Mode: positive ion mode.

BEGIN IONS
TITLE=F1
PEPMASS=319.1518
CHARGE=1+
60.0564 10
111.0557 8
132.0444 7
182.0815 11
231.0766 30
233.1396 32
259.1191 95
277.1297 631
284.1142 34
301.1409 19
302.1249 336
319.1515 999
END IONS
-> Ion formula probably C14H19N6O3+. Confidence 0.77. It comes off at 353 s.
Annotated peaks: m/z 231.0766 C12H11N2O3+ (C2H8N4 lost); m/z 233.1396 C12H17N4O+ (C2H2N2O2 lost); m/z 259.1191 C13H15N4O2+ (CH4N2O lost); m/z 277.1297 C13H17N4O3+ (CH2N2 lost); m/z 284.1142 C14H14N5O2+ (H2O + NH3 lost); m/z 302.1249 C14H16N5O3+ (NH3 lost); m/z 319.1515 C14H19N6O3+ precursor

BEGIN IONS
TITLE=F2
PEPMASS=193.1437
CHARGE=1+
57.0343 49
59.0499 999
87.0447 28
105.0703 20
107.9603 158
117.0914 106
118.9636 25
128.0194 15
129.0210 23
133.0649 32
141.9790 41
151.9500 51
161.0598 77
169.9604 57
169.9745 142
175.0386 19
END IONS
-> C9H21O4+; most likely C9H20O4 as [M+H]+. No structure assigned. Likely class: Organooxygen compounds. Confidence 0.94. It comes off at 372 s.
Structure candidates for C9H20O4 [M+H]+, most likely first: 2-[2-(2-hydroxypropoxy)propoxy]propan-1-ol, CC(O)COC(C)COC(C)CO 19%; 3-[3-(3-hydroxypropoxy)propoxy]propan-1-ol, OCCCOCCCOCCCO 5%; 1-[2-(2-hydroxypropoxy)propoxy]propan-2-ol, CC(O)COCC(C)OCC(C)O 3%; not listed 73%
Annotated peaks: m/z 57.0343 C3H5O+; m/z 59.0499 C3H7O+; m/z 117.0914 C6H13O2+ (C3H8O2 lost)

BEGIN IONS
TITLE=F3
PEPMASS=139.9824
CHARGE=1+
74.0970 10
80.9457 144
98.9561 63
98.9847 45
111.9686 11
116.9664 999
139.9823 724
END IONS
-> Not annotated. It comes off at 144 s.

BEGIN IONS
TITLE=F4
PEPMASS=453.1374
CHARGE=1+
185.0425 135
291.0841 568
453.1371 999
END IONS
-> Composition C19H26NaO11+; not identified further. Confidence 0.96. It comes off at 358 s.
Annotated peaks: m/z 185.0425 C6H10NaO5+; m/z 291.0841 C13H16NaO6+; m/z 453.1371 C19H26NaO11+ precursor

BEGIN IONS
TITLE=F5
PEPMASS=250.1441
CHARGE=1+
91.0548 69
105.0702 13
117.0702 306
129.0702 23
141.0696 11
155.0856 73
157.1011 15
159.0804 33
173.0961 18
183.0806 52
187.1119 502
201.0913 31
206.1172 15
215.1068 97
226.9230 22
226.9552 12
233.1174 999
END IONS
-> Composition C14H20NO3+; not identified further. Confidence 1.00. It comes off at 153 s.
Annotated peaks: m/z 91.0548 C7H7+; m/z 117.0702 C9H9+; m/z 155.0856 C12H11+ (C2H9NO3 lost); m/z 183.0806 C13H11O+ (CH9NO2 lost); m/z 187.1119 C13H15O+ (CH5NO2 lost); m/z 215.1068 C14H15O2+ (H2O + NH3 lost); m/z 233.1174 C14H17O3+ (NH3 lost)

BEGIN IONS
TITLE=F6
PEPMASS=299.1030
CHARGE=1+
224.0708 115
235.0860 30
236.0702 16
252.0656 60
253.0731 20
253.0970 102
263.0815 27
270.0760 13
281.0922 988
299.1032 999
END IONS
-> C16H15N2O4+; most likely C16H14N2O4 as [M+H]+. No structure assigned. Confidence 0.99. It comes off at 367 s.
Structure candidates for C16H14N2O4 [M+H]+, most likely first: amlexanox, CC(C)c1ccc2oc3nc(N)c(C(=O)O)cc3c(=O)c2c1 30%; Nybomycin, Cc1cc(=O)n2c3c(c4c(cc13)c(CO)cc(=O)n4C)OC2 6%; 1,4-bis(hydroxymethylamino)anthracene-9,10-dione, O=C1c2ccccc2C(=O)c2c(NCO)ccc(NCO)c21 4%; not listed 60%
Annotated peaks: m/z 224.0708 C14H10NO2+ (C2H5NO2 lost); m/z 252.0656 C15H10NO3+ (CH5NO lost); m/z 253.0970 C15H13N2O2+ (CH2O2 lost); m/z 281.0922 C16H13N2O3+ (H2O lost); m/z 299.1032 C16H15N2O4+ precursor

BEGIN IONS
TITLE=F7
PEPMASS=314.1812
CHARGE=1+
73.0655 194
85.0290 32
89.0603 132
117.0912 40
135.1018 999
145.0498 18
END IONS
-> C12H28NO8+; most likely C12H24O8 as [M+NH4]+. No structure assigned. Likely class: Organooxygen compounds. Confidence 1.00. It comes off at 179 s.
Structure candidates for C12H24O8 [M+NH4]+, most likely first: CCOCCOCCOC1OC(CO)C(O)C(O)C1O (in silico) 18%; not listed 82%
Annotated peaks: m/z 73.0655 C4H9O+; m/z 89.0603 C4H9O2+; m/z 117.0912 C6H13O2+; m/z 135.1018 C6H15O3+

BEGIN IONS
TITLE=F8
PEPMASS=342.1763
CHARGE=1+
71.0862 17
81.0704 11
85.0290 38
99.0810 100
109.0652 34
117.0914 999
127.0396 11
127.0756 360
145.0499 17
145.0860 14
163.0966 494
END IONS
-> C13H28NO9+; most likely C13H24O9 as [M+NH4]+. No structure assigned. Likely class: Fatty Acyls. Confidence 0.99. It comes off at 336 s.
Annotated peaks: m/z 99.0810 C6H11O+; m/z 117.0914 C6H13O2+; m/z 127.0756 C7H11O2+; m/z 163.0966 C7H15O4+

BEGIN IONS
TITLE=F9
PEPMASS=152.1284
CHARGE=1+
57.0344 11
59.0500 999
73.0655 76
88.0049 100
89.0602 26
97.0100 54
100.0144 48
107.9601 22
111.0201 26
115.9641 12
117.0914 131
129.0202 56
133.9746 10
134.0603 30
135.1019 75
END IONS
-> C6H18NO3+; most likely C6H14O3 as [M+NH4]+. No structure assigned. Confidence 0.96. It comes off at 153 s.
Annotated peaks: m/z 59.0500 C3H7O+ (C3H11NO2 lost); m/z 73.0655 C4H9O+ (C2H9NO2 lost); m/z 117.0914 C6H13O2+ (H2O + NH3 lost); m/z 135.1019 C6H15O3+ (NH3 lost)

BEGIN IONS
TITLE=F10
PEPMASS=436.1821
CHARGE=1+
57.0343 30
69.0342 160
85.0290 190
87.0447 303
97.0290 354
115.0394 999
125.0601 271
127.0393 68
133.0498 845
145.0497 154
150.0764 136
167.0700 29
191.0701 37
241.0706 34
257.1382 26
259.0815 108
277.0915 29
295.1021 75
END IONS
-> Level 3: related to the [M+NH4]+ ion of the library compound, CC(C)=CCc1cc(OC2OC(COC3OCC(O)(CO)C3O)C(O)C(O)C2O)ccc1O, with -C4H6 (-54.0470 Da). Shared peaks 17, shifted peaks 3. Ion C18H30NO11+, neutral C18H26O11. The formula is firmer than the structure. It comes off at 403 s.
Annotated peaks: m/z 57.0343 C3H5O+; m/z 69.0342 C4H5O+; m/z 85.0290 C4H5O2+; m/z 87.0447 C4H7O2+; m/z 97.0290 C5H5O2+; m/z 115.0394 C5H7O3+; m/z 125.0601 C7H9O2+; m/z 127.0393 C6H7O3+; m/z 133.0498 C5H9O4+; m/z 145.0497 C6H9O4+; m/z 150.0764 C5H12NO4+; m/z 167.0700 C9H11O3+; m/z 191.0701 C11H11O3+; m/z 241.0706 C11H13O6+; m/z 259.0815 C11H15O7+; m/z 277.0915 C11H17O8+; m/z 295.1021 C11H19O9+

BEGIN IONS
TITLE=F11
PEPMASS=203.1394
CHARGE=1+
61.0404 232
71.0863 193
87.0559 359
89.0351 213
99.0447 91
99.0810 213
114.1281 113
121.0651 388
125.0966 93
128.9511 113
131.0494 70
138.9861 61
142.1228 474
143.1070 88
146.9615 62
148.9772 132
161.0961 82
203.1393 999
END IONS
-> Composition C9H19N2O3+; not identified further. Confidence 1.00. It comes off at 401 s.
Annotated peaks: m/z 71.0863 C5H11+; m/z 87.0559 C3H7N2O+; m/z 89.0351 C2H5N2O2+; m/z 99.0447 C5H7O2+; m/z 99.0810 C6H11O+; m/z 114.1281 C7H16N+ (C2H3NO3 lost); m/z 121.0651 C8H9O+ (CH10N2O2 lost); m/z 125.0966 C8H13O+ (CH6N2O2 lost); m/z 142.1228 C8H16NO+ (CH3NO2 lost); m/z 143.1070 C8H15O2+ (CH4N2O lost); m/z 203.1393 C9H19N2O3+ precursor

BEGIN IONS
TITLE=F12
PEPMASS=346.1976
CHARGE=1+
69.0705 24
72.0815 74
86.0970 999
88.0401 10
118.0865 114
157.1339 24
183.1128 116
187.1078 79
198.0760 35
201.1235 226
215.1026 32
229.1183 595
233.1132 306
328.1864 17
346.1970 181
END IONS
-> C15H28N3O6+; most likely C15H27N3O6 as [M+H]+. No structure assigned. Confidence 1.00. It comes off at 377 s.
Structure candidates for C15H27N3O6 [M+H]+, most likely first: Ile-Asp-Val, CCC(C)C(N)C(=O)NC(CC(=O)O)C(=O)NC(C(=O)O)C(C)C 48%; Leu-Asp-Val, CC(C)CC(N)C(=O)NC(CC(=O)O)C(=O)NC(C(=O)O)C(C)C 17%; not listed 35%
Annotated peaks: m/z 72.0815 C4H10N+; m/z 86.0970 C5H12N+; m/z 118.0865 C5H12NO2+; m/z 183.1128 C9H15N2O2+; m/z 187.1078 C8H15N2O3+; m/z 201.1235 C9H17N2O3+; m/z 229.1183 C10H17N2O4+; m/z 233.1132 C9H17N2O5+; m/z 346.1970 C15H28N3O6+ precursor

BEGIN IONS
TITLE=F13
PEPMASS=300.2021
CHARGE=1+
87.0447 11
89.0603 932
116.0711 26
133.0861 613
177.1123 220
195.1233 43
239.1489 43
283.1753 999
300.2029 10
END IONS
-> C12H26O7, seen as [M+NH4]+; assigned to Hexaethylene glycol, OCCOCCOCCOCCOCCOCCO. Likely class: Organooxygen compounds. Confidence 0.94. It comes off at 324 s.
Structure candidates for C12H26O7 [M+NH4]+, most likely first: Hexaethylene glycol, OCCOCCOCCOCCOCCOCCO 94%; not listed 6%
Annotated peaks: m/z 89.0603 C4H9O2+; m/z 133.0861 C6H13O3+; m/z 195.1233 C8H19O5+; m/z 239.1489 C10H23O6+ (C2H7NO lost); m/z 283.1753 C12H27O7+ (NH3 lost); m/z 300.2029 C12H30NO7+ precursor

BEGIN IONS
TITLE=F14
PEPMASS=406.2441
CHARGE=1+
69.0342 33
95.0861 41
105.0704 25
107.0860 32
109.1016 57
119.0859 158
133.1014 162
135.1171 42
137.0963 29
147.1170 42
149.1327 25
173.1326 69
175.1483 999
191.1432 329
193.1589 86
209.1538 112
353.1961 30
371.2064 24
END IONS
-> C19H36NO8+; most likely C19H32O8 as [M+NH4]+. No structure assigned. Confidence 0.98. It comes off at 417 s.
Annotated peaks: m/z 95.0861 C7H11+; m/z 109.1016 C8H13+; m/z 119.0859 C9H11+; m/z 133.1014 C10H13+; m/z 135.1171 C10H15+; m/z 147.1170 C11H15+; m/z 173.1326 C13H17+; m/z 175.1483 C13H19+; m/z 191.1432 C13H19O+; m/z 193.1589 C13H21O+; m/z 209.1538 C13H21O2+

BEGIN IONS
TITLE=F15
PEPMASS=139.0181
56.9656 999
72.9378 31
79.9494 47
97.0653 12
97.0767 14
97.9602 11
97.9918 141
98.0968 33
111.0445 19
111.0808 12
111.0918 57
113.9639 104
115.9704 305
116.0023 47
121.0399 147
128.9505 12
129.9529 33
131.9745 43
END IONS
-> No annotation. It comes off at 325 s.

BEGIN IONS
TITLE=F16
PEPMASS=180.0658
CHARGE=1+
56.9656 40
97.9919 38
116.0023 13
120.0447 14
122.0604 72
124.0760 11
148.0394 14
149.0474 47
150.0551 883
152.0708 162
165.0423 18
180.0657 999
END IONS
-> Composition C9H10NO3+; not identified further. Confidence 0.99. It comes off at 137 s.
Annotated peaks: m/z 122.0604 C7H8NO+ (C2H2O2 lost); m/z 150.0551 C8H8NO2+ (CH2O lost); m/z 152.0708 C8H10NO2+ (CO lost); m/z 180.0657 C9H10NO3+ precursor

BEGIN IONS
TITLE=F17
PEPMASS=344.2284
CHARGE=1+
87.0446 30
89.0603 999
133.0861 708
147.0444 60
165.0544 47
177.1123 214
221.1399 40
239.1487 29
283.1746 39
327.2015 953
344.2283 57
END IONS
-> C14H30O8, seen as [M+NH4]+; assigned to heptaethylene glycol, OCCOCCOCCOCCOCCOCCOCCO. Confidence 0.95. It comes off at 387 s.
Structure candidates for C14H30O8 [M+NH4]+, most likely first: heptaethylene glycol, OCCOCCOCCOCCOCCOCCOCCO 95%; not listed 5%
Annotated peaks: m/z 89.0603 C4H9O2+; m/z 133.0861 C6H13O3+; m/z 147.0444 C9H7O2+; m/z 165.0544 C9H9O3+; m/z 177.1123 C8H17O4+; m/z 327.2015 C14H31O8+ (NH3 lost); m/z 344.2283 C14H34NO8+ precursor

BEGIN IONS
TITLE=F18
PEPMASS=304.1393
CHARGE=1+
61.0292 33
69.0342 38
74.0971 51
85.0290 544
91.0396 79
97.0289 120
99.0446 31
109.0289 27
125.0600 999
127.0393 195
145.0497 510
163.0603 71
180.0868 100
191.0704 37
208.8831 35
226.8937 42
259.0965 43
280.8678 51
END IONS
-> C13H22NO7+; most likely C13H18O7 as [M+NH4]+. No structure assigned. Confidence 0.99. It comes off at 366 s.
Structure candidates for C13H18O7 [M+NH4]+, most likely first: Guaiacol-beta-glucoside, COc1ccccc1OC1OC(CO)C(O)C(O)C1O 31%; Methylarbutin, COc1ccc(OC2OC(CO)C(O)C(O)C2O)cc1 14%; 2-methoxy-6-(2-methoxyphenoxy)oxane-3,4,5-triol, COc1ccccc1OC1OC(OC)C(O)C(O)C1O 3%; not listed 52%
Annotated peaks: m/z 85.0290 C4H5O2+; m/z 91.0396 C3H7O3+; m/z 97.0289 C5H5O2+; m/z 125.0600 C7H9O2+; m/z 127.0393 C6H7O3+; m/z 145.0497 C6H9O4+; m/z 163.0603 C6H11O5+; m/z 180.0868 C6H14NO5+

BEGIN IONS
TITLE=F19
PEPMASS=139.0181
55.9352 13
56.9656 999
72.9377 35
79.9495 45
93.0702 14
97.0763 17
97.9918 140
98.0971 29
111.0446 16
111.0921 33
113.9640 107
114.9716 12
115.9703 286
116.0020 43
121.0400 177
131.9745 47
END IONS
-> No annotation. It comes off at 380 s.

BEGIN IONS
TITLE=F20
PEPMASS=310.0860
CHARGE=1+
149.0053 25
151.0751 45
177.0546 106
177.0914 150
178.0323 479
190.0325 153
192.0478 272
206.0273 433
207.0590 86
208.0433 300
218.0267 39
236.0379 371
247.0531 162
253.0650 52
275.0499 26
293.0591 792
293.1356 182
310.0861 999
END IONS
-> C13H16N3O4S+; most likely C13H15N3O4S as [M+H]+. No structure assigned. Confidence 0.89. It comes off at 393 s.
Structure candidates for C13H15N3O4S [M+H]+, most likely first: NC(Cc1cc(O)c2c(c1)SCC=N2)C(=O)NCC(=O)O (in silico) 12%; CNC(=O)C1=Nc2c(O)cc(CC(N)C(=O)O)cc2SC1 (in silico) 5%; not listed 83%
Annotated peaks: m/z 151.0751 C9H11O2+; m/z 177.0546 C10H9O3+; m/z 177.0914 C11H13O2+; m/z 178.0323 C9H8NOS+; m/z 190.0325 C10H8NOS+; m/z 192.0478 C10H10NOS+; m/z 206.0273 C10H8NO2S+; m/z 207.0590 C10H11N2OS+; m/z 208.0433 C10H10NO2S+; m/z 218.0267 C11H8NO2S+ (C2H8N2O2 lost); m/z 236.0379 C11H10NO3S+ (C2H6N2O lost); m/z 247.0531 C12H11N2O2S+ (CH5NO2 lost); m/z 253.0650 C11H13N2O3S+ (C2H3NO lost); m/z 293.0591 C13H13N2O4S+ (NH3 lost); m/z 310.0861 C13H16N3O4S+ precursor

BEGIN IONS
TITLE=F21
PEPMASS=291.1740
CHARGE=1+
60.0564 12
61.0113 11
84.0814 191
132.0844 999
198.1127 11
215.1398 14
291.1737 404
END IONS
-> C13H27N2O3S+; most likely C13H26N2O3S as [M+H]+. No structure assigned. Confidence 1.00. It comes off at 384 s.
Annotated peaks: m/z 84.0814 C5H10N+; m/z 132.0844 C6H14NS+; m/z 291.1737 C13H27N2O3S+ precursor

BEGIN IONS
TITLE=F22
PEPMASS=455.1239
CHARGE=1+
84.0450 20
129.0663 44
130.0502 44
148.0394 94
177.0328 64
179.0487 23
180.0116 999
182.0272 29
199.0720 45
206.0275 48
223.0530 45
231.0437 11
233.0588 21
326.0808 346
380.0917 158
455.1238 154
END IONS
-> C18H23N4O8S+; most likely C18H22N4O8S as [M+H]+. No structure assigned. Likely class: Carboxylic acids and derivatives. Confidence 1.00. It comes off at 259 s.
Structure candidates for C18H22N4O8S [M+H]+, most likely first: NC(CCC(=O)NC(CSc1c(O)c(O)cc2[nH]ccc12)C(=O)NCC(=O)O)C(=O)O 15%; NC(CCC(=O)NC(CSc1c[nH]c2cc(O)c(O)cc12)C(=O)NCC(=O)O)C(=O)O (in silico) 4%; NC(CCC(=O)NC(CSc1[nH]c2ccc(O)cc2c1O)C(=O)NCC(=O)O)C(=O)O (in silico) 3%; not listed 78%
Annotated peaks: m/z 129.0663 C5H9N2O2+; m/z 130.0502 C5H8NO3+; m/z 148.0394 C8H6NO2+; m/z 180.0116 C8H6NO2S+; m/z 199.0720 C8H11N2O4+; m/z 206.0275 C10H8NO2S+; m/z 223.0530 C10H11N2O2S+; m/z 326.0808 C13H16N3O5S+; m/z 380.0917 C16H18N3O6S+ (C2H5NO2 lost); m/z 455.1238 C18H23N4O8S+ precursor

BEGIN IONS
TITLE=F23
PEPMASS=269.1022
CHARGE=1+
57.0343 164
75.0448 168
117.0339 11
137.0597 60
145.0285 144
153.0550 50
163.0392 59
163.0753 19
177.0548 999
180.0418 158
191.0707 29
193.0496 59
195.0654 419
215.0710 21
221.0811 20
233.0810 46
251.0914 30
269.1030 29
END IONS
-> C13H17O6+; most likely C13H16O6 as [M+H]+. No structure assigned. Confidence 0.98. It comes off at 364 s.
Structure candidates for C13H16O6 [M+H]+, most likely first: COc1cc(C=CC(=O)O)ccc1OCC(O)CO 10%; not listed 90%
Annotated peaks: m/z 57.0343 C3H5O+; m/z 75.0448 C3H7O2+; m/z 137.0597 C8H9O2+; m/z 145.0285 C9H5O2+; m/z 153.0550 C8H9O3+; m/z 163.0392 C9H7O3+; m/z 177.0548 C10H9O3+ (C3H8O3 lost); m/z 180.0418 C9H8O4+•; m/z 193.0496 C10H9O4+ (C3H8O2 lost); m/z 195.0654 C10H11O4+ (C3H6O2 lost); m/z 233.0810 C13H13O4+ (2 H2O lost); m/z 269.1030 C13H17O6+ precursor

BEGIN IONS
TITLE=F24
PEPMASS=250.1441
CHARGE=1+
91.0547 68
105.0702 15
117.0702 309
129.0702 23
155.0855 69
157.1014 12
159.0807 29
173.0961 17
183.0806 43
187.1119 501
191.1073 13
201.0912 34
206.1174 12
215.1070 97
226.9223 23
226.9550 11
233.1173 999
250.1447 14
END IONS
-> Composition C14H20NO3+; not identified further. Likely class: Kavalactones. Confidence 1.00. It comes off at 174 s.
Annotated peaks: m/z 91.0547 C7H7+; m/z 117.0702 C9H9+; m/z 155.0855 C12H11+ (C2H9NO3 lost); m/z 183.0806 C13H11O+ (CH9NO2 lost); m/z 187.1119 C13H15O+ (CH5NO2 lost); m/z 215.1070 C14H15O2+ (H2O + NH3 lost); m/z 233.1173 C14H17O3+ (NH3 lost); m/z 250.1447 C14H20NO3+ precursor

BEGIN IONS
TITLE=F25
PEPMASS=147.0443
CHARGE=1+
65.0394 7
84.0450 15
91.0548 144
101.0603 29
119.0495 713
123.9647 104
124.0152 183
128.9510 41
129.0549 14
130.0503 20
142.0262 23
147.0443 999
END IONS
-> Composition C9H7O2+; not identified further. May be an in-source fragment. Confidence 1.00. It comes off at 295 s.
Annotated peaks: m/z 91.0548 C7H7+ (C2O2 lost); m/z 119.0495 C8H7O+ (CO lost); m/z 147.0443 C9H7O2+ precursor

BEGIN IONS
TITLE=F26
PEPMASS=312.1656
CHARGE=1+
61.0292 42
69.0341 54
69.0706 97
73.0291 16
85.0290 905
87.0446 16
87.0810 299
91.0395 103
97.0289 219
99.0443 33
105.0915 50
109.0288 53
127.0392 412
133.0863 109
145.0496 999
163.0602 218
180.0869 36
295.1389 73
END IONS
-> C12H26NO8+; most likely C12H22O8 as [M+NH4]+. No structure assigned. Confidence 0.99. It comes off at 309 s.
Annotated peaks: m/z 61.0292 C2H5O2+; m/z 69.0341 C4H5O+; m/z 69.0706 C5H9+; m/z 85.0290 C4H5O2+; m/z 87.0810 C5H11O+; m/z 91.0395 C3H7O3+; m/z 97.0289 C5H5O2+; m/z 105.0915 C5H13O2+; m/z 109.0288 C6H5O2+; m/z 127.0392 C6H7O3+; m/z 133.0863 C6H13O3+; m/z 145.0496 C6H9O4+; m/z 163.0602 C6H11O5+; m/z 295.1389 C12H23O8+ (NH3 lost)

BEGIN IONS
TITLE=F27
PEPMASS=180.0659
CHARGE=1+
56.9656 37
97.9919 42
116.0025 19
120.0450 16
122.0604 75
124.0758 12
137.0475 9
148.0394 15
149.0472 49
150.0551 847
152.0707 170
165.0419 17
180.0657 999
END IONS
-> Composition C9H10NO3+; not identified further. Confidence 0.99. It comes off at 114 s.
Annotated peaks: m/z 122.0604 C7H8NO+ (C2H2O2 lost); m/z 150.0551 C8H8NO2+ (CH2O lost); m/z 152.0707 C8H10NO2+ (CO lost); m/z 180.0657 C9H10NO3+ precursor

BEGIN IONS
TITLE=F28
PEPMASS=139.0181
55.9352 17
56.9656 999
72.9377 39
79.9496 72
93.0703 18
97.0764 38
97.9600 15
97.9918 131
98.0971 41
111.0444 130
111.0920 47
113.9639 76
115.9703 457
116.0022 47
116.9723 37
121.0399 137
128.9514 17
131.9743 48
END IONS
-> Unknown. It comes off at 273 s.

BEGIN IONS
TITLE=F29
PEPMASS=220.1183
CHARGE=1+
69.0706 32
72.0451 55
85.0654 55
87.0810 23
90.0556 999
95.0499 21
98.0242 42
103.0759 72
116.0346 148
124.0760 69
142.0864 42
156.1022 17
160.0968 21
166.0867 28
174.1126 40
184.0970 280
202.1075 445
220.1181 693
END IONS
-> [M+H]+, C9H17NO5, CC(C)(CO)C(O)C(=O)NCCC(=O)O, pantothenic acid [level 2]. It comes off at 129 s.
Annotated peaks: m/z 69.0706 C5H9+; m/z 72.0451 C3H6NO+; m/z 85.0654 C5H9O+; m/z 87.0810 C5H11O+; m/z 90.0556 C3H8NO2+; m/z 95.0499 C6H7O+; m/z 98.0242 C4H4NO2+; m/z 103.0759 C5H11O2+; m/z 116.0346 C4H6NO3+; m/z 124.0760 C7H10NO+ (C2H8O4 lost); m/z 142.0864 C7H12NO2+ (C2H6O3 lost); m/z 156.1022 C8H14NO2+ (CH2O2 + H2O lost); m/z 160.0968 C7H14NO3+ (C2H4O2 lost); m/z 166.0867 C9H12NO2+ (3 H2O lost); m/z 174.1126 C8H16NO3+ (CH2O2 lost); m/z 184.0970 C9H14NO3+ (2 H2O lost); m/z 202.1075 C9H16NO4+ (H2O lost); m/z 220.1181 C9H18NO5+ precursor

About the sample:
Species: Piper auritum
Instrument: Q Exactive
Study design: Leaf and stem tissues of five Piper species were profiled by untargeted mass spectrometry to chemotype them. Two cultivars of Piper methysticum are included. The design compares plant organs and species.
Material: leaf
Dataset: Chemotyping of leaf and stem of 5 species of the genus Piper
